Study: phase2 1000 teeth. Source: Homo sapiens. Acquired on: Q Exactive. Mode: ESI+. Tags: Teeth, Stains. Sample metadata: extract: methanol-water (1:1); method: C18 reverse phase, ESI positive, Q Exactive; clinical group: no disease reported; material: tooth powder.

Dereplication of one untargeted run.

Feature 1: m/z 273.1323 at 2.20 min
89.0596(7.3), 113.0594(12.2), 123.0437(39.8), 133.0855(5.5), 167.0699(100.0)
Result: Tentative composition C13H21O6+. Estimated probability 0.84.
Peak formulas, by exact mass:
- 89.0596 C4H9O2+
- 113.0594 C6H9O2+
- 123.0437 C7H7O2+
- 133.0855 C6H13O3+
- 167.0699 C9H11O3+

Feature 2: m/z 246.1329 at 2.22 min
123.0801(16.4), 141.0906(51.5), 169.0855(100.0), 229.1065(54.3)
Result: Ion C11H20NO5+, likely [M+NH4]+ of C11H16O5; structure open. Estimated probability 0.99.
Peak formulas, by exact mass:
- 123.0801 C8H11O+
- 141.0906 C8H13O2+
- 169.0855 C9H13O3+ loss of C2H7NO2
- 229.1065 C11H17O5+ loss of NH3

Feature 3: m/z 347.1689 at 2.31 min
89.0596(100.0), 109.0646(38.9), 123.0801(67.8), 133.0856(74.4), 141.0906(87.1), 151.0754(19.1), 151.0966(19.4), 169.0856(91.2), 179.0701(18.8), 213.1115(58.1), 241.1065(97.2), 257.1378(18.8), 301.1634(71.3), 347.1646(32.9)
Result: Composition C16H27O8+; not identified further. Estimated probability 0.93.
Peak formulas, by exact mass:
- 89.0596 C4H9O2+
- 109.0646 C7H9O+
- 123.0801 C8H11O+
- 133.0856 C6H13O3+
- 141.0906 C8H13O2+
- 151.0754 C9H11O2+
- 151.0966 C6H15O4+
- 169.0856 C9H13O3+
- 179.0701 C10H11O3+
- 213.1115 C11H17O4+
- 241.1065 C12H17O5+
- 257.1378 C13H21O5+ loss of C3H6O3
- 301.1634 C15H25O6+ loss of CH2O2

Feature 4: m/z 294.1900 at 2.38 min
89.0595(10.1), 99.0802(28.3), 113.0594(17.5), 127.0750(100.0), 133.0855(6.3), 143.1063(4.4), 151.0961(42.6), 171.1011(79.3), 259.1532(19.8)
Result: Ion C13H28NO6+, likely [M+NH4]+ of C13H24O6; structure open. Estimated probability 0.99.
Chance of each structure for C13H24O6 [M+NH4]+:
- CC(=O)CCCCC(=O)OCCOCCOCCO (in silico) 17%
- none of these 83%
Peak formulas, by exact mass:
- 89.0595 C4H9O2+
- 99.0802 C6H11O+
- 113.0594 C6H9O2+
- 127.0750 C7H11O2+
- 133.0855 C6H13O3+
- 143.1063 C8H15O2+
- 151.0961 C6H15O4+
- 259.1532 C13H23O5+ loss of H2O + NH3

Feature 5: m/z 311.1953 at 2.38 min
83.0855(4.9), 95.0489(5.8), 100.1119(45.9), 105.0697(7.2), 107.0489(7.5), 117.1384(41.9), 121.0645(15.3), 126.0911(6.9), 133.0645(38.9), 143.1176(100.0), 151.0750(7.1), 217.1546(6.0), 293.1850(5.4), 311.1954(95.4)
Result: Ion C16H27N2O4+, likely [M+H]+ of C16H26N2O4; structure open. Estimated probability 0.99.
Chance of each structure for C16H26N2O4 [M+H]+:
- NCCCCCCNC(=O)OCC(O)COc1ccccc1 (in silico) 10%
- none of these 90%
Peak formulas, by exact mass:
- 83.0855 C6H11+
- 95.0489 C6H7O+
- 100.1119 C6H14N+
- 105.0697 C8H9+
- 107.0489 C7H7O+
- 117.1384 C6H17N2+
- 121.0645 C8H9O+
- 126.0911 C7H12NO+
- 133.0645 C9H9O+
- 143.1176 C7H15N2O+
- 151.0750 C9H11O2+
- 217.1546 C10H21N2O3+ loss of C6H6O
- 293.1850 C16H25N2O3+ loss of H2O
- 311.1954 precursor

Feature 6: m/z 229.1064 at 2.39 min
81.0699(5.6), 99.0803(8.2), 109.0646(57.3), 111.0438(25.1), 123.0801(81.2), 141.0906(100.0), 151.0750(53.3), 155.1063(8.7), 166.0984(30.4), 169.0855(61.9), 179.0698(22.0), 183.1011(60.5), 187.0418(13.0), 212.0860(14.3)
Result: Composition C11H17O5+; not identified further. Estimated probability 1.00.
Peak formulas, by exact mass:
- 81.0699 C6H9+
- 99.0803 C6H11O+
- 109.0646 C7H9O+
- 111.0438 C6H7O2+
- 123.0801 C8H11O+
- 141.0906 C8H13O2+ loss of C3H4O3
- 151.0750 C9H11O2+ loss of C2H6O3
- 155.1063 C9H15O2+ loss of C2H2O3
- 166.0984 C10H14O2+•
- 169.0855 C9H13O3+ loss of C2H4O2
- 179.0698 C10H11O3+ loss of CH6O2
- 183.1011 C10H15O3+ loss of CH2O2

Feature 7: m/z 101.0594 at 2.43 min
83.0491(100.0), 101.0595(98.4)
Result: Composition C5H9O2+; not identified further. May be an in-source fragment. Estimated probability 0.95.
Peak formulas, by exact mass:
- 83.0491 C5H7O+ loss of H2O
- 101.0595 precursor

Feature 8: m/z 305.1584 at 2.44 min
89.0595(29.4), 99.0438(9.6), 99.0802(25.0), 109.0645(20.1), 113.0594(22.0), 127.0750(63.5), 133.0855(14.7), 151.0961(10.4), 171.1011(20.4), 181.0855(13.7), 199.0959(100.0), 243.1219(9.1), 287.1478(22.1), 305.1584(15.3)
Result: Tentative composition C14H25O7+. Estimated probability 0.82.
Peak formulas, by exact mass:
- 89.0595 C4H9O2+
- 99.0438 C5H7O2+
- 99.0802 C6H11O+
- 109.0645 C7H9O+
- 113.0594 C6H9O2+
- 127.0750 C7H11O2+
- 133.0855 C6H13O3+
- 151.0961 C6H15O4+
- 171.1011 C9H15O3+
- 199.0959 C10H15O4+
- 243.1219 C12H19O5+ loss of C2H6O2
- 287.1478 C14H23O6+ loss of H2O
- 305.1584 precursor

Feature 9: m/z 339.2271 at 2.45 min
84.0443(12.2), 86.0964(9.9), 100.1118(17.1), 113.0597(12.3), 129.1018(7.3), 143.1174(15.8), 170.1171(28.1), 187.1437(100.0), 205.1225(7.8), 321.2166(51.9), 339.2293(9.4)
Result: Ion C18H31N2O4+, likely [M+H]+ of C18H30N2O4; structure open. Estimated probability 0.72.
Peak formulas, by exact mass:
- 84.0443 C4H6NO+
- 86.0964 C5H12N+
- 100.1118 C6H14N+
- 113.0597 C6H9O2+
- 129.1018 C6H13N2O+
- 143.1174 C7H15N2O+
- 170.1171 C9H16NO2+
- 187.1437 C9H19N2O2+
- 205.1225 C13H17O2+
- 321.2166 C18H29N2O3+ loss of H2O
- 339.2293 precursor

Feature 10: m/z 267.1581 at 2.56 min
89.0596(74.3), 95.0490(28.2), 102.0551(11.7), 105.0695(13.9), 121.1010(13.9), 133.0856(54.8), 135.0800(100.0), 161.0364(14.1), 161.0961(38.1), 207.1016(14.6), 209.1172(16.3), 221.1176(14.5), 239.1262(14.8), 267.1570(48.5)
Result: Composition C15H23O4+; not identified further. Estimated probability 1.00.
Peak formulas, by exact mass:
- 95.0490 C6H7O+
- 105.0695 C8H9+
- 121.1010 C9H13+
- 135.0800 C9H11O+
- 161.0961 C11H13O+
- 207.1016 C12H15O3+ loss of C3H8O
- 209.1172 C12H17O3+ loss of C3H6O
- 221.1176 C13H17O3+ loss of C2H6O
- 239.1262 C13H19O4+ loss of C2H4
- 267.1570 precursor

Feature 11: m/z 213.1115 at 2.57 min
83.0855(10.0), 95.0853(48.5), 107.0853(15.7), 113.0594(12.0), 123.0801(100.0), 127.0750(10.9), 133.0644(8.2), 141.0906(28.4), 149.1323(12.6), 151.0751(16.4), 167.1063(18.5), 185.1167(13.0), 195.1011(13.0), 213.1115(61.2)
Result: Level 3: related to the [M+H]+ ion of Cantharidin, CC12C(=O)OC(=O)C1(C)C1CCC2O1, with +CH4 (+16.0313 Da). That gives C11H16O4 ([M+H]+). The formula is firmer than the structure.
Peak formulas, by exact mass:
- 83.0855 C6H11+
- 95.0853 C7H11+
- 107.0853 C8H11+
- 123.0801 C8H11O+ loss of C3H6O3
- 133.0644 C9H9O+ loss of C2H8O3
- 141.0906 C8H13O2+ loss of C3H4O2
- 151.0751 C9H11O2+ loss of C2H6O2
- 167.1063 C10H15O2+ loss of CH2O2
- 185.1167 C10H17O3+ loss of CO
- 195.1011 C11H15O3+ loss of H2O
- 213.1115 precursor

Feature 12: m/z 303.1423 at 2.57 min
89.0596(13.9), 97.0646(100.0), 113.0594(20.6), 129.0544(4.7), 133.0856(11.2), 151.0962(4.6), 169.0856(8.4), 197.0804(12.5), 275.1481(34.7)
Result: Tentative composition C14H23O7+. Estimated probability 0.77.
Peak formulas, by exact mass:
- 89.0596 C4H9O2+
- 97.0646 C6H9O+
- 113.0594 C6H9O2+
- 129.0544 C6H9O3+
- 133.0856 C6H13O3+
- 151.0962 C6H15O4+
- 169.0856 C9H13O3+
- 197.0804 C10H13O4+
- 275.1481 C13H23O6+ loss of CO

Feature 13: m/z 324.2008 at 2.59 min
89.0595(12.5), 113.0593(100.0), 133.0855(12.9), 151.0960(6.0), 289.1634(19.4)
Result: Tentative composition C14H30NO7+. This ion alone may not settle the call. Estimated probability 0.53.
Peak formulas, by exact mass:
- 89.0595 C4H9O2+
- 113.0593 C6H9O2+
- 133.0855 C6H13O3+
- 151.0960 C6H15O4+
- 289.1634 C14H25O6+ loss of H2O + NH3

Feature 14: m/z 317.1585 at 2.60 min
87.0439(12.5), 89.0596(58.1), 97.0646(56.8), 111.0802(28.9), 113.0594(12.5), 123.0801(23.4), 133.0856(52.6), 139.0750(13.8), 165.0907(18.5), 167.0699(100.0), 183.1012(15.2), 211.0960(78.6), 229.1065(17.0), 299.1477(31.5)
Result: Composition C15H25O7+; not identified further. Estimated probability 0.92.
Peak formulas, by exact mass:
- 87.0439 C4H7O2+
- 89.0596 C4H9O2+
- 97.0646 C6H9O+
- 111.0802 C7H11O+
- 113.0594 C6H9O2+
- 123.0801 C8H11O+
- 133.0856 C6H13O3+
- 139.0750 C8H11O2+
- 165.0907 C10H13O2+
- 167.0699 C9H11O3+
- 183.1012 C10H15O3+
- 211.0960 C11H15O4+
- 229.1065 C11H17O5+ loss of C4H8O2
- 299.1477 C15H23O6+ loss of H2O

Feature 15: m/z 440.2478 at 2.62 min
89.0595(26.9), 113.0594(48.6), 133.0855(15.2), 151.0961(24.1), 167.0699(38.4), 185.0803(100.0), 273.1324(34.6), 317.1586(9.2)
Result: Ion C19H38NO10+, likely [M+NH4]+ of C19H34O10; structure open. Estimated probability 0.97.
Peak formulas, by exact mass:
- 89.0595 C4H9O2+
- 113.0594 C6H9O2+
- 133.0855 C6H13O3+
- 151.0961 C6H15O4+
- 167.0699 C9H11O3+
- 185.0803 C9H13O4+

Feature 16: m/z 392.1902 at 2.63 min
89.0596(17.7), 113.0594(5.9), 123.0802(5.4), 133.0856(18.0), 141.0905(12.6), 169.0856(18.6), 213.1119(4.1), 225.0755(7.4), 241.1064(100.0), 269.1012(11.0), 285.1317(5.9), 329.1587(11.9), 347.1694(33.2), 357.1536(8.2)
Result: Level 4: C17H26O9 | [M+NH4]+.
Peak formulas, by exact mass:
- 89.0596 C4H9O2+
- 113.0594 C6H9O2+
- 123.0802 C8H11O+
- 133.0856 C6H13O3+
- 141.0905 C8H13O2+
- 169.0856 C9H13O3+
- 213.1119 C11H17O4+
- 241.1064 C12H17O5+
- 285.1317 C14H21O6+
- 329.1587 C16H25O7+ loss of CH5NO2
- 347.1694 C16H27O8+ loss of CH3NO
- 357.1536 C17H25O8+ loss of H2O + NH3

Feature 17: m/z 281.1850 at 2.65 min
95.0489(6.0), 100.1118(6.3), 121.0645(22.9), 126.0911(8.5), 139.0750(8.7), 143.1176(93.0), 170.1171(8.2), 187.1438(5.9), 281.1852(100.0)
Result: Composition C15H25N2O3+; not identified further. Estimated probability 0.97.
Peak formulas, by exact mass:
- 95.0489 C6H7O+
- 100.1118 C6H14N+
- 121.0645 C8H9O+
- 126.0911 C7H12NO+
- 139.0750 C8H11O2+
- 143.1176 C7H15N2O+
- 170.1171 C9H16NO2+
- 187.1438 C9H19N2O2+ loss of C6H6O
- 281.1852 precursor

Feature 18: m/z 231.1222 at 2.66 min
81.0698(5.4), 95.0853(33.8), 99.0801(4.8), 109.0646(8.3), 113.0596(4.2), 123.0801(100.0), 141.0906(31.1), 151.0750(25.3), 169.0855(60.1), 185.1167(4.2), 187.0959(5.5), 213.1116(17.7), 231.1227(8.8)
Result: Ion C11H19O5+, likely [M+H]+ of C11H18O5; structure open. Estimated probability 0.84.
Peak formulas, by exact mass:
- 81.0698 C6H9+
- 95.0853 C7H11+
- 99.0801 C6H11O+
- 109.0646 C7H9O+
- 113.0596 C6H9O2+
- 123.0801 C8H11O+
- 141.0906 C8H13O2+ loss of C3H6O3
- 151.0750 C9H11O2+ loss of C2H8O3
- 169.0855 C9H13O3+ loss of C2H6O2
- 185.1167 C10H17O3+ loss of CH2O2
- 187.0959 C9H15O4+ loss of C2H4O
- 213.1116 C11H17O4+ loss of H2O
- 231.1227 precursor

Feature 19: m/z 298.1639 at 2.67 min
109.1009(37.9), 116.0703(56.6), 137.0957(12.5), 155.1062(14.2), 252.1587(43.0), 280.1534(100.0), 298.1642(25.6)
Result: Ion C15H24NO5+, likely [M+H]+ of C15H23NO5; structure open. Class: Carboxylic acids and derivatives. Estimated probability 0.99.
Chance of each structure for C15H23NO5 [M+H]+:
- CC1(C(=O)N2CCCC2C(=O)O)CCC(C(=O)O)C1(C)C 15%
- CC1(C(=O)O)CCC(C(=O)N2CCCC2C(=O)O)C1(C)C (in silico) 13%
- none of these 72%
Peak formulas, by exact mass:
- 109.1009 C8H13+
- 116.0703 C5H10NO2+
- 137.0957 C9H13O+
- 155.1062 C9H15O2+
- 252.1587 C14H22NO3+ loss of CH2O2
- 280.1534 C15H22NO4+ loss of H2O
- 298.1642 precursor

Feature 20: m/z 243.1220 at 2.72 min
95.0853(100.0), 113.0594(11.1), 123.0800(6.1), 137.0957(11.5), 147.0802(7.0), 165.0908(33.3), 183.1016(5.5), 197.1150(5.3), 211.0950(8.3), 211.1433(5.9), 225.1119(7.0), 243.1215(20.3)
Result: Ion C12H19O5+, likely [M+H]+ of C12H18O5; structure open. Estimated probability 0.83.
Peak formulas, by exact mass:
- 95.0853 C7H11+
- 113.0594 C6H9O2+
- 123.0800 C8H11O+
- 137.0957 C9H13O+
- 147.0802 C10H11O+ loss of C2H8O4
- 165.0908 C10H13O2+ loss of C2H6O3
- 183.1016 C10H15O3+ loss of C2H4O2
- 225.1119 C12H17O4+ loss of H2O
- 243.1215 precursor

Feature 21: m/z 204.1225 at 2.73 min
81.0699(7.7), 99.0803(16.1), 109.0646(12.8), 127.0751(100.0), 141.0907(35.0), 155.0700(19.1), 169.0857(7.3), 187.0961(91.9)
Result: Composition C9H18NO4+; not identified further. Estimated probability 1.00.
Peak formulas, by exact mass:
- 81.0699 C6H9+
- 99.0803 C6H11O+
- 109.0646 C7H9O+ loss of C2H9NO3
- 127.0751 C7H11O2+ loss of C2H7NO2
- 141.0907 C8H13O2+ loss of CH5NO2
- 155.0700 C8H11O3+ loss of CH7NO
- 169.0857 C9H13O3+ loss of H2O + NH3
- 187.0961 C9H15O4+ loss of NH3

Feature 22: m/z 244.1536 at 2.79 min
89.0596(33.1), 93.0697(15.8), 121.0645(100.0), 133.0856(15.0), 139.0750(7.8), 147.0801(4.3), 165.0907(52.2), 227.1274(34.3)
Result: Composition C12H22NO4+; not identified further. Class: Phenol ethers. Estimated probability 0.99.
Peak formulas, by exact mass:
- 89.0596 C4H9O2+
- 93.0697 C7H9+
- 121.0645 C8H9O+
- 133.0856 C6H13O3+
- 139.0750 C8H11O2+
- 147.0801 C10H11O+ loss of C2H11NO3
- 165.0907 C10H13O2+ loss of C2H9NO2
- 227.1274 C12H19O4+ loss of NH3

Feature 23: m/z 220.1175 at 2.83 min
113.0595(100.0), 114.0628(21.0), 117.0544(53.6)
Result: Composition C9H18NO5+; not identified further. Estimated probability 0.97.
Peak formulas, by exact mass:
- 113.0595 C6H9O2+
- 117.0544 C5H9O3+

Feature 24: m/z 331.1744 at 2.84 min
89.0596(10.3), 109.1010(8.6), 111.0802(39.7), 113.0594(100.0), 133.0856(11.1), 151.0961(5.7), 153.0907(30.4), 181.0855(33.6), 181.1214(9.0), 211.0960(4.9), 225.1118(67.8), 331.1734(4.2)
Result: Tentative composition C16H27O7+. Estimated probability 0.75.
Peak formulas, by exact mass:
- 89.0596 C4H9O2+
- 109.1010 C8H13+
- 111.0802 C7H11O+
- 113.0594 C6H9O2+
- 133.0856 C6H13O3+
- 151.0961 C6H15O4+
- 153.0907 C9H13O2+
- 181.0855 C10H13O3+
- 181.1214 C11H17O2+
- 211.0960 C11H15O4+
- 225.1118 C12H17O4+
- 331.1734 precursor

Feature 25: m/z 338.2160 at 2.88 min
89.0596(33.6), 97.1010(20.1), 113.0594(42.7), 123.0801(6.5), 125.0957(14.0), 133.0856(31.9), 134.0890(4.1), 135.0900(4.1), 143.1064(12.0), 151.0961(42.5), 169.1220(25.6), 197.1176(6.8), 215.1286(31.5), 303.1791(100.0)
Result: Ion C15H32NO7+, likely [M+NH4]+ of C15H28O7; structure open. Estimated probability 0.96.
Peak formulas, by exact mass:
- 89.0596 C4H9O2+
- 97.1010 C7H13+
- 113.0594 C6H9O2+
- 123.0801 C8H11O+
- 125.0957 C8H13O+
- 133.0856 C6H13O3+
- 143.1064 C8H15O2+
- 151.0961 C6H15O4+
- 169.1220 C10H17O2+
- 303.1791 C15H27O6+ loss of H2O + NH3

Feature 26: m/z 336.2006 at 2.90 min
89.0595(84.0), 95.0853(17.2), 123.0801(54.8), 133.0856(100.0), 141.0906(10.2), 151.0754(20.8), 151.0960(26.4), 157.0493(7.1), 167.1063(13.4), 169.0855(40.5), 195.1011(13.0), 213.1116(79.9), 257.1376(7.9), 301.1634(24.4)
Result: Ion C15H30NO7+, likely [M+NH4]+ of C15H26O7; structure open. Estimated probability 0.98.
Peak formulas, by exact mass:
- 89.0595 C4H9O2+
- 95.0853 C7H11+
- 123.0801 C8H11O+
- 133.0856 C6H13O3+
- 141.0906 C8H13O2+
- 151.0754 C9H11O2+
- 151.0960 C6H15O4+
- 157.0493 C7H9O4+
- 167.1063 C10H15O2+
- 169.0855 C9H13O3+
- 257.1376 C13H21O5+ loss of C2H9NO2
- 301.1634 C15H25O6+ loss of H2O + NH3

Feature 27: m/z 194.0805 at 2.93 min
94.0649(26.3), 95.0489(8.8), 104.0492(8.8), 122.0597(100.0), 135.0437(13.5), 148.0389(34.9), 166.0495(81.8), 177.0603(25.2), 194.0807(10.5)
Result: Composition C10H12NO3+; not identified further. Class: Benzene and substituted derivatives. Estimated probability 1.00.
Peak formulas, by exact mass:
- 94.0649 C6H8N+
- 95.0489 C6H7O+ loss of C4H5NO2
- 104.0492 C7H6N+ loss of C3H6O3
- 122.0597 C7H8NO+ loss of C3H4O2
- 135.0437 C8H7O2+ loss of C2H5NO
- 148.0389 C8H6NO2+ loss of C2H6O
- 166.0495 C8H8NO3+ loss of C2H4
- 194.0807 precursor

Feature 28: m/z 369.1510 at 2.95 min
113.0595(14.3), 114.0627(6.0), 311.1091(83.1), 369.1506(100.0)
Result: Ion C16H26NaO8+, likely [M+Na]+ of C16H26O8; structure open. Estimated probability 0.91.
Chance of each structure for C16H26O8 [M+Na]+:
- C=C(C)C(=O)OCCOC(=O)CCCC1C(O)OC(C)(C)OC1O 7%
- C=C(C)C(=O)OCCOCCOCCOCCOC(=O)CC(C)=O 3%
- C=C(C)C(=O)OCCOCCOCCOC(=O)C1COC(C)(C)O1 (in silico) 3%
- none of these 87%
Peak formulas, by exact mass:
- 113.0595 C6H9O2+
- 311.1091 C13H20NaO7+ loss of C3H6O
- 369.1506 precursor

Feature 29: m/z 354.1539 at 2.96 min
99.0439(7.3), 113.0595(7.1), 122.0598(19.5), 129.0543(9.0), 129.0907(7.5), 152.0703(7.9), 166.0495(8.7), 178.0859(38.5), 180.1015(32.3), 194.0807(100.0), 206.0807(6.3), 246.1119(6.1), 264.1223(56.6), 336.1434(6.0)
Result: Ion C17H24NO7+, likely [M+H]+ of C17H23NO7; structure open. Estimated probability 0.81.
Peak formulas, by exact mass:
- 99.0439 C5H7O2+
- 113.0595 C6H9O2+
- 122.0598 C7H8NO+
- 129.0543 C6H9O3+
- 129.0907 C7H13O2+
- 152.0703 C8H10NO2+
- 166.0495 C8H8NO3+
- 178.0859 C10H12NO2+
- 180.1015 C10H14NO2+
- 194.0807 C10H12NO3+
- 206.0807 C11H12NO3+
- 246.1119 C14H16NO3+
- 264.1223 C14H18NO4+ loss of C3H6O3
- 336.1434 C17H22NO6+ loss of H2O

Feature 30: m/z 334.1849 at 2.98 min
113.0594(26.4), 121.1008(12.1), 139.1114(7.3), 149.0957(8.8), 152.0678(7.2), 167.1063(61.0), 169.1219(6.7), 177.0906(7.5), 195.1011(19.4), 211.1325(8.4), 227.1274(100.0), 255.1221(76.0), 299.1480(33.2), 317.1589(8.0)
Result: Ion C15H28NO7+, likely [M+NH4]+ of C15H24O7; structure open. Estimated probability 0.99.
Peak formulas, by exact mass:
- 113.0594 C6H9O2+
- 121.1008 C9H13+
- 139.1114 C9H15O+
- 149.0957 C10H13O+
- 167.1063 C10H15O2+
- 169.1219 C10H17O2+
- 177.0906 C11H13O2+
- 211.1325 C12H19O3+
- 227.1274 C12H19O4+
- 255.1221 C13H19O5+ loss of C2H9NO2
- 299.1480 C15H23O6+ loss of H2O + NH3
- 317.1589 C15H25O7+ loss of NH3
